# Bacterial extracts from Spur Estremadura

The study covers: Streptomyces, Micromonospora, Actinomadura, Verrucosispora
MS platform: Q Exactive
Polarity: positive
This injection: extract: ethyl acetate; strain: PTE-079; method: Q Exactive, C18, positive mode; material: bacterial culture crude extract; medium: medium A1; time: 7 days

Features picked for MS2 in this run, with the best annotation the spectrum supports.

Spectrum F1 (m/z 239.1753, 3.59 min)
121.0650 / 100.0 <C8H9O+> | 194.1175 / 82.0 <C11H16NO2+> | 138.0914 / 50.5 <C8H12NO+> | 90.9771 / 3.5 | 215.9189 / 1.5 | 91.0548 / 1.2 | 93.0702 / 1.1
Annotation: Likely formula C13H19NO2 ([M+NH4]+, ion C13H23N2O2+). Estimated probability 0.87.
Chance of each structure for C13H19NO2 [M+NH4]+: CCC(C)C(=O)NCCc1ccc(O)cc1: 0.13; C5:0 Tyramine, CCCCC(=O)NCCc1ccc(O)cc1: 0.08; N-[2-(4-hydroxyphenyl)ethyl]-3-methylbutanamide, CC(C)CC(=O)NCCc1ccc(O)cc1: 0.06; other: 0.73

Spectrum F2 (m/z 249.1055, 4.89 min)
130.0652 / 100.0 <C9H8N+> | 75.0269 / 89.5 <C3H7S+> | 201.1021 / 25.2 <C12H13N2O+> | 249.1056 / 16.4 <C13H17N2OS+ (precursor)> | 84.9603 / 15.5 | 92.0533 / 13.3 <C3H10NS+> | 143.9968 / 8.5 | 125.9865 / 6.4 | 225.9152 / 1.7 | 102.9708 / 1.7
Annotation: The ion is C13H17N2OS+. Estimated probability 0.99.

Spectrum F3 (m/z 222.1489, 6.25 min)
205.1223 / 100.0 <C13H17O2+> | 222.1486 / 17.6 <C13H20NO2+ (precursor)> | 111.9687 / 10.3 | 139.9633 / 7.9 | 157.9738 / 6.8 | 87.0446 / 6.5 <C4H7O2+> | 121.0649 / 3.6 | 129.9793 / 2.0 | 93.0706 / 1.8 | 122.0687 / 1.8
Annotation: The ion is C13H20NO2+. Estimated probability 0.99.

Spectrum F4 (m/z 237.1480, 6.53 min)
219.1379 / 100.0 <C14H19O2+> | 237.1483 / 18.9 <C14H21O3+ (precursor)> | 220.1411 / 13.0 | 172.9774 / 4.6 | 121.0651 / 3.8 | 93.0702 / 2.9 | 123.0442 / 2.1 | 149.0594 / 1.8 | 90.9771 / 1.7 | 154.9671 / 1.6
Annotation: The ion is C14H21O3+. Estimated probability 0.95.

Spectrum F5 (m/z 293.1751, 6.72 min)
149.0233 / 100.0 <C8H5O3+> | 293.1747 / 27.3 <C17H25O4+ (precursor)> | 237.1120 / 14.0 <C13H17O4+> | 181.0493 / 4.7 <C9H9O4+> | 209.1173 / 4.3 <C12H17O3+> | 85.1017 / 3.7 | 167.0337 / 3.4 | 153.0546 / 2.2 | 219.1014 / 2.1 | 111.0445 / 1.4
Annotation: Likely formula C17H24O4 ([M+H]+, ion C17H25O4+). Estimated probability 0.86.
